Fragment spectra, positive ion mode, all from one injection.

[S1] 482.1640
strong (>30%): 151.0389 [C8H7O3+] 152.0705 [C8H10NO2+] 170.0810 [C8H12NO3+] 482.1646 [C22H28NO11+ (precursor)]
medium (5-30%): 56.9530 73.9886 85.0289 [C4H5O2+] 102.1108 104.9659 106.0658 [C7H8N+] 108.0814 [C7H10N+] 124.0755 [C7H10NO+] 134.0601 [C8H8NO+] 169.0502 [C8H9O4+] 239.1183 295.0811 [C14H15O7+] 308.1353 [C12H22NO8+] 311.0908 323.1690 336.8306 336.8652 394.1299 411.1539 449.1965 464.1565 [C22H26NO10+ (H2O lost)] 465.1969
weak (<5%): 69.0477 70.0738
ID: Likely formula C22H27NO11 ([M+H]+, ion C22H28NO11+). Elutes at 2.0 min.
Ranked candidates for C22H27NO11 [M+H]+: 0.17 COc1cc(C(=O)OCC2OC(OCc3cnc(C)c(O)c3CO)C(O)C(O)C2O)ccc1O (in silico); 0.83 none of these

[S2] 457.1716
strong (>30%): 269.1285 [C16H17N2O2+] 315.1336 [C17H19N2O4+] 395.1237 [C21H19N2O6+ (CH6N2O lost)] 412.1497 [C21H22N3O6+ (CH3NO lost)]
medium (5-30%): 325.1173 [C18H17N2O4+] 336.8431 340.1639 349.1179 [C20H17N2O4+] 353.1145 [C19H17N2O5+] 366.1426 367.1279 [C20H19N2O5+ (C2H6N2O2 lost)] 377.1131 [C21H17N2O5+ (CH8N2O2 lost)] 394.1396 [C21H20N3O5+ (CH5NO2 lost)] 423.1167 440.1459 [C22H22N3O7+ (NH3 lost)] 457.1725 [C22H25N4O7+ (precursor)]
weak (<5%): 298.1056 336.8083
ID: Composition C22H25N4O7+; not identified further. Elutes at 3.3 min.

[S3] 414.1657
strong (>30%): 315.1333 [C17H19N2O4+ (C4H5NO2 lost)] 369.1440 [C20H21N2O5+ (CH3NO lost)]
medium (5-30%): 177.0542 [C10H9O3+] 269.1286 [C16H17N2O2+] 341.1489 [C19H21N2O4+ (C2H3NO2 lost)] 397.1397 [C21H21N2O6+ (NH3 lost)] 414.1664 [C21H24N3O6+ (precursor)]
weak (<5%): 298.1065 [C17H16NO4+] 323.1379 [C19H19N2O3+ (C2H5NO3 lost)] 336.7814 336.8179 386.1696
ID: Likely formula C21H23N3O6 ([M+H]+, ion C21H24N3O6+). Elutes at 3.3 min.
Ranked candidates for C21H23N3O6 [M+H]+: 0.14 COC(=O)C1Cc2ccc(O)c(c2)-c2cc(ccc2O)C(N)C(=O)NC(C)C(=O)N1; 0.06 CC1NC(=O)C(N)Cc2ccc(O)c(c2)Oc2ccc(cc2)CC(C(=O)O)NC1=O (in silico); 0.04 CC1NC(=O)C(N)Cc2cc(ccc2O)-c2ccc(O)c(c2)CC(C(=O)O)NC1=O; 0.76 none of these

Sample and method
Organism or sample type: Pachystachys lutea
Mass spectrometer: Orbitrap Fusion
Study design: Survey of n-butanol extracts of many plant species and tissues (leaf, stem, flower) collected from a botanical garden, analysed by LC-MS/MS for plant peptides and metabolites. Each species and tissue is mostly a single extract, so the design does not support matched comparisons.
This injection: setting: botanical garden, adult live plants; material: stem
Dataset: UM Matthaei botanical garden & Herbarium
Keywords: Plant peptides
